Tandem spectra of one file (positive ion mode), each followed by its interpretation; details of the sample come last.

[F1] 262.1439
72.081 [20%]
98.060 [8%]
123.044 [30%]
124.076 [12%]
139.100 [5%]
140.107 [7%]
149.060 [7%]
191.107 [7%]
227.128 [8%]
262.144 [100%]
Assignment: Ion C15H20NO3+, likely [M+H]+ of C15H19NO3; structure open. Retention 195 s.
Chance of each structure for C15H19NO3 [M+H]+: O=C(C=CCCc1ccc(O)c(O)c1)N1CCCC1 (in silico), p=18% | not listed, p=82%
Annotated peaks: 72.081 = C4H10N+ | 98.060 = C5H8NO+ | 123.044 = C7H7O2+ | 124.076 = C7H10NO+ | 140.107 = C8H14NO+ | 149.060 = C9H9O2+ | 191.107 = C12H15O2+ (loss of C3H5NO) | 262.144 = precursor

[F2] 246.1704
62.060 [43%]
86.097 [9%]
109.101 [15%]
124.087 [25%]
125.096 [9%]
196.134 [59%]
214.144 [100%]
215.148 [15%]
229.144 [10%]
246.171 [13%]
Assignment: The ion is C12H24NO4+. Retention 183 s.
Annotated peaks: 62.060 = C2H8NO+ | 86.097 = C5H12N+ | 109.101 = C8H13+ | 125.096 = C8H13O+ | 196.134 = C11H18NO2+ (loss of CH6O2) | 214.144 = C11H20NO3+ (loss of CH4O) | 229.144 = C12H21O4+ (loss of NH3) | 246.171 = precursor

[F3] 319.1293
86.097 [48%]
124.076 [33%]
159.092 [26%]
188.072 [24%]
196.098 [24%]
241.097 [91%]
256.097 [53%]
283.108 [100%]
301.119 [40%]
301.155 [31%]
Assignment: Ion C16H19N2O5+, likely [M+H]+ of C16H18N2O5; structure open. Retention 174 s.
Annotated peaks: 86.097 = C5H12N+ | 124.076 = C7H10NO+ | 159.092 = C10H11N2+ | 188.072 = C11H10NO2+ | 196.098 = C10H14NO3+ | 241.097 = C14H13N2O2+ (loss of C2H6O3) | 256.097 = C15H14NO3+ (loss of CH5NO2) | 283.108 = C16H15N2O3+ (loss of 2 H2O) | 301.119 = C16H17N2O4+ (loss of H2O)

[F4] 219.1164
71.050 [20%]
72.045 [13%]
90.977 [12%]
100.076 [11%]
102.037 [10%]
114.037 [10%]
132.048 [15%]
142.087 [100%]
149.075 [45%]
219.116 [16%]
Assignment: Ion C9H19N2O2S+, likely [M+H]+ of C9H18N2O2S; structure open. Class: Carboxylic acids and derivatives. Retention 186 s.
Chance of each structure for C9H18N2O2S [M+H]+: CC(C)C(=O)NCCC(=O)NCCS (in silico), p=16% | N-[3-oxo-3-(2-sulfanylethylamino)propyl]butanamide, CCCC(=O)NCCC(=O)NCCS, p=8% | not listed, p=76%
Annotated peaks: 71.050 = C4H7O+ | 72.045 = C3H6NO+ | 100.076 = C5H10NO+ | 102.037 = C4H8NS+ | 114.037 = C5H8NS+ | 132.048 = C5H10NOS+ (loss of C4H9NO) | 142.087 = C7H12NO2+ (loss of C2H7NS) | 149.075 = C5H13N2OS+ (loss of C4H6O) | 219.116 = precursor

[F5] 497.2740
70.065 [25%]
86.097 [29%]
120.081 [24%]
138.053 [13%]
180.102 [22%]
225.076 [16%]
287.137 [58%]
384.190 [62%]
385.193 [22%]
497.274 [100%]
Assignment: Ion C25H38N4NaO5+, likely [M+Na]+ of C25H38N4O5; structure open. Class: Polypeptides. Retention 182 s.
Chance of each structure for C25H38N4O5 [M+Na]+: CCC(C)C(NC(=O)C1CCCN1C(=O)C(Cc1ccccc1)NC(=O)C(N)C(C)C)C(=O)O (in silico), p=7% | CC(C)CC(NC(=O)C1CCCN1C(=O)C(Cc1ccccc1)NC(=O)C(N)C(C)C)C(=O)O (in silico), p=6% | not listed, p=87%
Annotated peaks: 70.065 = C4H8N+ | 86.097 = C5H12N+ | 120.081 = C8H10N+ | 138.053 = C5H9NNaO2+ | 180.102 = C10H14NO2+ | 287.137 = C14H20N2NaO3+ | 384.190 = C19H27N3NaO4+ | 497.274 = precursor

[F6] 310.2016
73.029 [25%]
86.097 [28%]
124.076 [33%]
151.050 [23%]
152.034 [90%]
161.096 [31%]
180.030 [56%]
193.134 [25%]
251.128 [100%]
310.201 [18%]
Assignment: The ion is C17H28NO4+. Retention 181 s.
Annotated peaks: 73.029 = C3H5O2+ | 86.097 = C5H12N+ | 124.076 = C7H10NO+ | 152.034 = C7H6NO3+ | 161.096 = C11H13O+ | 251.128 = C14H19O4+ (loss of C3H9N) | 310.201 = precursor

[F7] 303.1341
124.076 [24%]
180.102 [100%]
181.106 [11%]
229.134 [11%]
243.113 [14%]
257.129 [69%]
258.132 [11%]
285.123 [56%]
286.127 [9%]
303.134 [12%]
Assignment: Ion C16H19N2O4+, likely [M+H]+ of C16H18N2O4; structure open. Retention 194 s.
Chance of each structure for C16H18N2O4 [M+H]+: C=CC1=C(C)C(=CC2=C(C)C(CCC(=O)O)C(=O)N2)NC1=O, p=17% | not listed, p=83%
Annotated peaks: 124.076 = C7H10NO+ | 180.102 = C10H14NO2+ | 229.134 = C14H17N2O+ (loss of C2H2O3) | 243.113 = C14H15N2O2+ (loss of C2H4O2) | 257.129 = C15H17N2O2+ (loss of CH2O2) | 285.123 = C16H17N2O3+ (loss of H2O) | 303.134 = precursor

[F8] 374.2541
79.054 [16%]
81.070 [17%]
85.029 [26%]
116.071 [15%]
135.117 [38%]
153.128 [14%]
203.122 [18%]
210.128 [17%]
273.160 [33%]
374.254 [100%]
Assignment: [M+H]+ of CAR 12:1;O2, C19H35NO6 (rule-based lipid annotation). The places of the oxygens and of any double bond are not determined. Retention 186 s.
Annotated peaks: 79.054 = C6H7+ | 81.070 = C6H9+ | 85.029 = C4H5O2+ | 116.071 = C5H10NO2+ | 135.117 = C10H15+ | 153.128 = C10H17O+ | 374.254 = precursor

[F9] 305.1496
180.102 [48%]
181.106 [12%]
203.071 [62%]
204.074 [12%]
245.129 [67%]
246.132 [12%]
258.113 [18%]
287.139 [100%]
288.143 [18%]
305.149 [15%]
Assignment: Ion C16H21N2O4+, likely [M+H]+ of C16H20N2O4; structure open. Retention 185 s.
Chance of each structure for C16H20N2O4 [M+H]+: CCC1=C(C=C2NC(=O)C(CCC(=O)O)=C2C)NC(=O)C1C, p=8% | CCC1C(=O)NC(C=C2NC(=O)C(CCC(=O)O)=C2C)=C1C, p=8% | not listed, p=84%
Annotated peaks: 180.102 = C10H14NO2+ | 203.071 = C12H11O3+ | 245.129 = C14H17N2O2+ (loss of C2H4O2) | 258.113 = C15H16NO3+ (loss of CH5NO) | 287.139 = C16H19N2O3+ (loss of H2O) | 305.149 = precursor

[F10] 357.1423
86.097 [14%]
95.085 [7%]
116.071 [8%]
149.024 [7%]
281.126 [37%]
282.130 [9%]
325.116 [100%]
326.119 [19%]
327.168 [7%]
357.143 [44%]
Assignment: Ion C17H22N2NaO5+, likely [M+Na]+ of C17H22N2O5; structure open. This ion alone may not settle the call. Retention 194 s.
Annotated peaks: 86.097 = C5H12N+ | 95.085 = C7H11+ | 116.071 = C5H10NO2+ | 149.024 = C8H5O3+ | 281.126 = C15H18N2NaO2+ (loss of C2H4O3) | 325.116 = C16H18N2NaO4+ (loss of CH4O) | 357.143 = precursor

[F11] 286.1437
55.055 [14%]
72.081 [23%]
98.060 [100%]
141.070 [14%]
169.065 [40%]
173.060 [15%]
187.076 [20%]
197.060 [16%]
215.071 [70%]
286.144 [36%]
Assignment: Ion C17H20NO3+, likely [M+H]+ of C17H19NO3; structure open. Retention 220 s.
Chance of each structure for C17H19NO3 [M+H]+: O=C(C=CC=CC=Cc1ccc(O)c(O)c1)N1CCCC1 (in silico), p=17% | not listed, p=83%
Annotated peaks: 55.055 = C4H7+ | 72.081 = C4H10N+ | 98.060 = C5H8NO+ | 141.070 = C11H9+ | 169.065 = C12H9O+ | 173.060 = C11H9O2+ | 187.076 = C12H11O2+ (loss of C5H9NO) | 197.060 = C13H9O2+ (loss of C4H11NO) | 215.071 = C13H11O3+ (loss of C4H9N) | 286.144 = precursor

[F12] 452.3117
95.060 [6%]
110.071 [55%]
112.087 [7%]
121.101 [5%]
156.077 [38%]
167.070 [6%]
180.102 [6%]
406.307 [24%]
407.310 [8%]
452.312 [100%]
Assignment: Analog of FA 18:2 amide of histidine; mass difference +34.0055, +H2O2. 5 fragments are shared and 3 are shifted. That gives C24H41N3O5 ([M+H]+). The link is tentative. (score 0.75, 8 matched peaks). Retention 211 s.
Annotated peaks: 95.060 = C5H7N2+ | 110.071 = C5H8N3+ | 112.087 = C5H10N3+ | 156.077 = C6H10N3O2+ | 406.307 = C23H40N3O3+ (loss of CH2O2) | 452.312 = precursor

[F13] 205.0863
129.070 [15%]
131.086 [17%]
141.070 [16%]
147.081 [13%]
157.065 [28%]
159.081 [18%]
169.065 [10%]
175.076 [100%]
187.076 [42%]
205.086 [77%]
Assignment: The ion is C12H13O3+. Retention 196 s.
Annotated peaks: 129.070 = C10H9+ (loss of C2H4O3) | 131.086 = C10H11+ (loss of C2H2O3) | 141.070 = C11H9+ (loss of CH2O2 + H2O) | 147.081 = C10H11O+ (loss of C2H2O2) | 157.065 = C11H9O+ (loss of CH4O2) | 159.081 = C11H11O+ (loss of CH2O2) | 169.065 = C12H9O+ (loss of 2 H2O) | 175.076 = C11H11O2+ (loss of CH2O) | 187.076 = C12H11O2+ (loss of H2O) | 205.086 = precursor

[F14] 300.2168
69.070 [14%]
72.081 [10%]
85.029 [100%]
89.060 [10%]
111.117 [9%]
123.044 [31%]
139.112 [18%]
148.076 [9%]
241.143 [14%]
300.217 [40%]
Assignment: Level 3: CAR 9:1 | C16H29NO4 | [M+H]+. Retention 199 s.
Annotated peaks: 69.070 = C5H9+ | 72.081 = C4H10N+ | 85.029 = C4H5O2+ | 111.117 = C8H15+ | 123.044 = C7H7O2+ | 139.112 = C9H15O+ | 148.076 = C9H10NO+ | 241.143 = C13H21O4+ (loss of C3H9N) | 300.217 = precursor

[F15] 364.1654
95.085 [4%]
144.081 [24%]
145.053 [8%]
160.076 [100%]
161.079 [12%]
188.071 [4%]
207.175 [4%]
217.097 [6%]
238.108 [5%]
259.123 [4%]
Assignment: Ion C21H22N3O3+, likely [M+H]+ of C21H21N3O3; structure open. Class: Indoles and derivatives. Retention 210 s.
Annotated peaks: 144.081 = C10H10N+ | 160.076 = C10H10NO+ | 217.097 = C12H13N2O2+ | 259.123 = C18H15N2+

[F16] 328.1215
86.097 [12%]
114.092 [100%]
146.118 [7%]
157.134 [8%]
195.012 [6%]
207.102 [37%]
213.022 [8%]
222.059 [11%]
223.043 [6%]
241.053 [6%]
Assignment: Ion C15H22NO5S+, likely [M+H]+ of C15H21NO5S; structure open. Retention 180 s.
Annotated peaks: 86.097 = C5H12N+ | 114.092 = C6H12NO+ | 146.118 = C7H16NO2+ | 195.012 = C9H7O3S+ | 207.102 = C12H15O3+ | 213.022 = C9H9O4S+ | 222.059 = C11H12NO2S+ | 223.043 = C11H11O3S+ | 241.053 = C11H13O4S+ (loss of C4H9NO)

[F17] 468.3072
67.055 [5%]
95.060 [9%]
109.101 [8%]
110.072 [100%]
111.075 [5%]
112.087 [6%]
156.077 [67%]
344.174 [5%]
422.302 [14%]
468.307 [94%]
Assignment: Ion C24H42N3O6+, likely [M+H]+ of C24H41N3O6; structure open. Retention 197 s.
Annotated peaks: 67.055 = C5H7+ | 95.060 = C5H7N2+ | 109.101 = C8H13+ | 110.072 = C5H8N3+ | 112.087 = C5H10N3+ | 156.077 = C6H10N3O2+ | 422.302 = C23H40N3O4+ (loss of CH2O2) | 468.307 = precursor

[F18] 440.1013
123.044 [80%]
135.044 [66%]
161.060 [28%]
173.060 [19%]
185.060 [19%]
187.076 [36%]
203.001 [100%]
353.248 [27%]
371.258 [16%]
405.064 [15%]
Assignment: Ion C19H22NO9S+, likely [M+NH4]+ of C19H18O9S; structure open. Class: Furanoid lignans. Retention 221 s.
Chance of each structure for C19H18O9S [M+NH4]+: O=S(=O)(O)Oc1ccc(C2OCC3C(c4ccc5c(c4)OCO5)OCC23)cc1O (in silico), p=6% | O=S(=O)(O)Oc1cc(C2OCC3C(c4ccc5c(c4)OCO5)OCC23)ccc1O (in silico), p=5% | not listed, p=89%
Annotated peaks: 123.044 = C7H7O2+ | 135.044 = C8H7O2+ | 161.060 = C10H9O2+ | 173.060 = C11H9O2+ | 185.060 = C12H9O2+ | 187.076 = C12H11O2+ | 203.001 = C7H7O5S+ | 405.064 = C19H17O8S+ (loss of H2O + NH3)

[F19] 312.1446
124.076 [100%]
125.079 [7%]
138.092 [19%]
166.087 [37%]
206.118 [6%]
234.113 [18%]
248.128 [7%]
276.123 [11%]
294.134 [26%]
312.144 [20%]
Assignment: The ion is C15H22NO6+. Retention 177 s.
Annotated peaks: 124.076 = C7H10NO+ | 138.092 = C8H12NO+ | 166.087 = C9H12NO2+ | 206.118 = C12H16NO2+ | 234.113 = C13H16NO3+ (loss of C2H6O3) | 248.128 = C14H18NO3+ (loss of CH2O2 + H2O) | 276.123 = C15H18NO4+ (loss of 2 H2O) | 294.134 = C15H20NO5+ (loss of H2O) | 312.144 = precursor

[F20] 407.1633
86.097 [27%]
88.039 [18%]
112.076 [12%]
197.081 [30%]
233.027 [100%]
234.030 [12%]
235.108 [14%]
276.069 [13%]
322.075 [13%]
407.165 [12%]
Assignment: Ion C20H27N2O5S+, likely [M+H]+ of C20H26N2O5S; structure open. Class: Carboxylic acids and derivatives. Retention 189 s.
Annotated peaks: 86.097 = C5H12N+ | 88.039 = C3H6NO2+ | 112.076 = C6H10NO+ | 197.081 = C10H13O4+ | 233.027 = C12H9O3S+ | 235.108 = C12H15N2O3+ | 276.069 = C14H14NO3S+ | 322.075 = C15H16NO5S+ (loss of C5H11N) | 407.165 = precursor

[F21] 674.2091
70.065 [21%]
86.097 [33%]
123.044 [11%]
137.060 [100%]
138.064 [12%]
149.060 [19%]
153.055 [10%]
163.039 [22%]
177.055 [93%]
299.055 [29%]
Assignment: The ion is C32H36NO15+. Retention 181 s.
Annotated peaks: 123.044 = C7H7O2+ | 137.060 = C8H9O2+ | 149.060 = C9H9O2+ | 153.055 = C8H9O3+ | 163.039 = C9H7O3+ | 177.055 = C10H9O3+ | 299.055 = C16H11O6+

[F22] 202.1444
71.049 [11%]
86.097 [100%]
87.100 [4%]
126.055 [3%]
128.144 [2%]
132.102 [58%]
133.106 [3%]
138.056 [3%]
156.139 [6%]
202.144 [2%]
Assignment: Ion C10H20NO3+, likely [M+H]+ of C10H19NO3; structure open. Class: Carboxylic acids and derivatives. Retention 189 s.
Annotated peaks: 71.049 = C4H7O+ | 86.097 = C5H12N+ | 132.102 = C6H14NO2+ (loss of C4H6O) | 156.139 = C9H18NO+ (loss of CH2O2) | 202.144 = precursor

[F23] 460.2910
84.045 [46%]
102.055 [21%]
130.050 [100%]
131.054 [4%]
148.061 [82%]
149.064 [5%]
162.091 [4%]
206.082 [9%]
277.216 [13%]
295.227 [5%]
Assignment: Ion C23H42NO8+, likely [M+H]+ of C23H41NO8; structure open. Class: Carboxylic acids and derivatives. Retention 208 s.
Annotated peaks: 84.045 = C4H6NO+ | 102.055 = C4H8NO2+ | 130.050 = C5H8NO3+ | 148.061 = C5H10NO4+ | 206.082 = C11H12NO3+ | 277.216 = C18H29O2+ | 295.227 = C18H31O3+

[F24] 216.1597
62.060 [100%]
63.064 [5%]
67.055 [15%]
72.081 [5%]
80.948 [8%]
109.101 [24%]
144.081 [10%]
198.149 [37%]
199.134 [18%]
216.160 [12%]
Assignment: The ion is C11H22NO3+. Retention 209 s.
Annotated peaks: 62.060 = C2H8NO+ | 67.055 = C5H7+ | 72.081 = C4H10N+ | 109.101 = C8H13+ | 198.149 = C11H20NO2+ (loss of H2O) | 199.134 = C11H19O3+ (loss of NH3) | 216.160 = precursor

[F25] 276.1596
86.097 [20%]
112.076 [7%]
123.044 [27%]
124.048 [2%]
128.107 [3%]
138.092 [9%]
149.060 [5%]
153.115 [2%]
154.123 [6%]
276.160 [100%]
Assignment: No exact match. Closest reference: Piperanine, O=C(C=CCCc1ccc2c(c1)OCO2)N1CCCCC1 ([M+H]+ 288.1594), shifted by -12.0000 (-C). (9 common, 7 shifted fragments) So [M+H]+ of C16H21NO3. Treat the relationship as a lead only. Retention 213 s.
Annotated peaks: 86.097 = C5H12N+ | 112.076 = C6H10NO+ | 123.044 = C7H7O2+ | 128.107 = C7H14NO+ | 138.092 = C8H12NO+ | 149.060 = C9H9O2+ | 154.123 = C9H16NO+ | 276.160 = precursor

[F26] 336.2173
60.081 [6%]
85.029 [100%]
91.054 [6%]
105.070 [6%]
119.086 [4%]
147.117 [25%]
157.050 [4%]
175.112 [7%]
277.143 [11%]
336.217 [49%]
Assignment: The ion is C19H30NO4+. Class: Fatty Acyls. Retention 210 s.
Annotated peaks: 60.081 = C3H10N+ | 85.029 = C4H5O2+ | 91.054 = C7H7+ | 105.070 = C8H9+ | 119.086 = C9H11+ | 147.117 = C11H15+ | 175.112 = C12H15O+ | 277.143 = C16H21O4+ (loss of C3H9N) | 336.217 = precursor

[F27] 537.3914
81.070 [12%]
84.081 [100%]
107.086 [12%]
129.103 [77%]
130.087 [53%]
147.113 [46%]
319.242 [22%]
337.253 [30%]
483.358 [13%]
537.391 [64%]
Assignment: C30H52N2O6, [M+H]+: Lys-CA or an isomer (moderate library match). CC(CCC(=O)NC(CCCCN)C(=O)O)C1CCC2C3C(O)CC4CC(O)CCC4(C)C3CC(O)C12C. Retention 209 s.
Annotated peaks: 81.070 = C6H9+ | 84.081 = C5H10N+ | 107.086 = C8H11+ | 129.103 = C6H13N2O+ | 130.087 = C6H12NO2+ | 147.113 = C6H15N2O2+ | 483.358 = C30H47N2O3+ (loss of 3 H2O) | 537.391 = precursor

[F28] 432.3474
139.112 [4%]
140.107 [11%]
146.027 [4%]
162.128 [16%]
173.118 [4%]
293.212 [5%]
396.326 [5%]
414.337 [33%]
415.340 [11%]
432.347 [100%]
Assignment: Ion C27H46NO3+, likely [M+H]+ of C27H45NO3; structure open. Class: Steroids and steroid derivatives. Retention 221 s.
Annotated peaks: 139.112 = C9H15O+ | 140.107 = C8H14NO+ | 162.128 = C11H16N+ | 173.118 = C9H17O3+ | 293.212 = C18H29O3+ | 396.326 = C27H42NO+ (loss of 2 H2O) | 414.337 = C27H44NO2+ (loss of H2O) | 432.347 = precursor

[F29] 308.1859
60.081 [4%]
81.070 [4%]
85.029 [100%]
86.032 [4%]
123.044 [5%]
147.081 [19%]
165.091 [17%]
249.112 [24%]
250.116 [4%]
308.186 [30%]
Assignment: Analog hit: Benzoyl-carnitine | C[N+](C)(C)CC(CC(=O)O)OC(=O)c1ccccc1 | [M]+ | delta +42.0470 | +C3H6. 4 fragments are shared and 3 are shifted. Ion formula C17H26NO4+. The link is tentative. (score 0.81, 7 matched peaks). Retention 197 s.
Annotated peaks: 60.081 = C3H10N+ | 85.029 = C4H5O2+ | 123.044 = C7H7O2+ | 147.081 = C10H11O+ | 165.091 = C10H13O2+ | 249.112 = C14H17O4+ (loss of C3H9N) | 308.186 = precursor

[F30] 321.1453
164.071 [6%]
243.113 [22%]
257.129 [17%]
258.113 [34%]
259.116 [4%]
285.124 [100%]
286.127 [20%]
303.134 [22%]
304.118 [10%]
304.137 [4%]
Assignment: Ion C16H21N2O5+, likely [M+H]+ of C16H20N2O5; structure open. Retention 179 s.
Annotated peaks: 164.071 = C9H10NO2+ | 243.113 = C14H15N2O2+ (loss of C2H6O3) | 257.129 = C15H17N2O2+ (loss of CH2O2 + H2O) | 258.113 = C15H16NO3+ (loss of CH5NO2) | 285.124 = C16H17N2O3+ (loss of 2 H2O) | 303.134 = C16H19N2O4+ (loss of H2O) | 304.118 = C16H18NO5+ (loss of NH3)

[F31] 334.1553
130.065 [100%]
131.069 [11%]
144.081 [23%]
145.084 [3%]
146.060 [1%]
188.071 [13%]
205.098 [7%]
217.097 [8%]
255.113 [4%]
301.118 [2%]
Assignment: Level 2: C20H19N3O2 | [M+H]+ | O=C(O)C(Cc1c[nH]c2ccccc12)NCc1c[nH]c2ccccc12. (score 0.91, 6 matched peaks). Retention 191 s.
Annotated peaks: 130.065 = C9H8N+ indolylmethyl (quinolinium) | 144.081 = C10H10N+ | 146.060 = C9H8NO+ | 188.071 = C11H10NO2+ (piece *C(Cc1c[nH]c2ccccc12)C(=O)O) | 205.098 = C11H13N2O2+ | 217.097 = C12H13N2O2+

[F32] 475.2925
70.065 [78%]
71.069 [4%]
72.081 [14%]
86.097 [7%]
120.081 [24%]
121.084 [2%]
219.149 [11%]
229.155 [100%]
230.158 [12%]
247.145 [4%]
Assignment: The ion is C25H39N4O5+. Class: Polypeptides. Retention 181 s.
Annotated peaks: 70.065 = C4H8N+ | 72.081 = C4H10N+ | 86.097 = C5H12N+ | 120.081 = C8H10N+ | 219.149 = C13H19N2O+ | 229.155 = C11H21N2O3+ | 247.145 = C14H19N2O2+

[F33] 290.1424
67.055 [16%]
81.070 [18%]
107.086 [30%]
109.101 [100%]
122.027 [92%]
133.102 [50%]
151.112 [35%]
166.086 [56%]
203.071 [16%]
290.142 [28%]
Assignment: Ion C13H24NO4S+, likely [M+H]+ of C13H23NO4S; structure open. Class: Carboxylic acids and derivatives. Retention 192 s.
Annotated peaks: 67.055 = C5H7+ | 81.070 = C6H9+ | 107.086 = C8H11+ | 109.101 = C8H13+ | 122.027 = C3H8NO2S+ | 133.102 = C10H13+ | 151.112 = C10H15O+ | 166.086 = C9H12NO2+ | 290.142 = precursor

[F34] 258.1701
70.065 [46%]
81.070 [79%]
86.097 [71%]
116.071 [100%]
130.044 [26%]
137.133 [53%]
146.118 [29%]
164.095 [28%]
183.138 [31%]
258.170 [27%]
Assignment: Ion C13H24NO4+, likely [M+H]+ of C13H23NO4; structure open. Class: Carboxylic acids and derivatives. Retention 175 s.
Annotated peaks: 70.065 = C4H8N+ | 81.070 = C6H9+ | 86.097 = C5H12N+ | 116.071 = C5H10NO2+ | 137.133 = C10H17+ | 146.118 = C7H16NO2+ | 183.138 = C11H19O2+ (loss of C2H5NO2) | 258.170 = precursor

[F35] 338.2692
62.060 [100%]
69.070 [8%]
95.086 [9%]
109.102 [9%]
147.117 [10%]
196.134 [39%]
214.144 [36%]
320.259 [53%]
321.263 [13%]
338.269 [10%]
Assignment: The ion is C20H36NO3+. Retention 208 s.
Annotated peaks: 62.060 = C2H8NO+ | 69.070 = C5H9+ | 95.086 = C7H11+ | 109.102 = C8H13+ | 147.117 = C11H15+ | 196.134 = C11H18NO2+ | 214.144 = C11H20NO3+ | 320.259 = C20H34NO2+ (loss of H2O) | 338.269 = precursor

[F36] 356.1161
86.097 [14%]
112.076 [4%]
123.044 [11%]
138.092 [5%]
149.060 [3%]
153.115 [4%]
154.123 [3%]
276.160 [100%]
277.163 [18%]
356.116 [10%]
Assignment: Ion C16H22NO6S+, likely [M+H]+ of C16H21NO6S; structure open. Class: Organic sulfuric acids and derivatives. Retention 202 s.
Chance of each structure for C16H21NO6S [M+H]+: O=C(C=CCCc1ccc(OS(=O)(=O)O)c(O)c1)N1CCCCC1 (in silico), p=9% | O=C(C=CCCc1ccc(O)c(OS(=O)(=O)O)c1)N1CCCCC1 (in silico), p=6% | not listed, p=85%
Annotated peaks: 86.097 = C5H12N+ | 123.044 = C7H7O2+ | 138.092 = C8H12NO+ | 276.160 = C16H22NO3+ (loss of SO3) | 356.116 = precursor

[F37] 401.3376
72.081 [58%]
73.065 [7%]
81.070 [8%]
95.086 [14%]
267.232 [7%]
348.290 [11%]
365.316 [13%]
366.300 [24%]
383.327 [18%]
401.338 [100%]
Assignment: Ion C22H45N2O4+, likely [M+H]+ of C22H44N2O4; structure open. Retention 218 s.
Annotated peaks: 72.081 = C4H10N+ | 73.065 = C4H9O+ | 81.070 = C6H9+ | 95.086 = C7H11+ | 267.232 = C17H31O2+ | 348.290 = C22H38NO2+ (loss of 2 H2O + NH3) | 365.316 = C22H41N2O2+ (loss of 2 H2O) | 366.300 = C22H40NO3+ (loss of H2O + NH3) | 383.327 = C22H43N2O3+ (loss of H2O) | 401.338 = precursor

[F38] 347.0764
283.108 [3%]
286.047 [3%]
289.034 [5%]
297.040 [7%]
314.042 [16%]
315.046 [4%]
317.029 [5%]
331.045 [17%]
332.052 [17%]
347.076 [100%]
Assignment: Formula C17H14O8, ion [M+H]+. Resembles Axillarin (COc1c(O)cc2oc(-c3ccc(O)c(O)c3)c(OC)c(=O)c2c1O) but not peak for peak; possibly an isomer. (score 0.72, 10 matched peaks). Retention 216 s.
Annotated peaks: 286.047 = C15H10O6+• | 289.034 = C14H9O7+ (loss of C3H6O) | 297.040 = C16H9O6+ (loss of CH6O2) | 314.042 = C16H10O7+• | 317.029 = C15H9O8+ (loss of C2H6) | 331.045 = C16H11O8+ (loss of CH4) | 332.052 = C16H12O8+• | 347.076 = precursor

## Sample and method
Source: Homo sapiens
MS platform: Q Exactive
Preparation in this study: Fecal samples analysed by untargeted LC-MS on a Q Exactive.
Material: feces
Clinical group: inflammatory bowel disease
Study: IBD Stool Samples Metabolomics
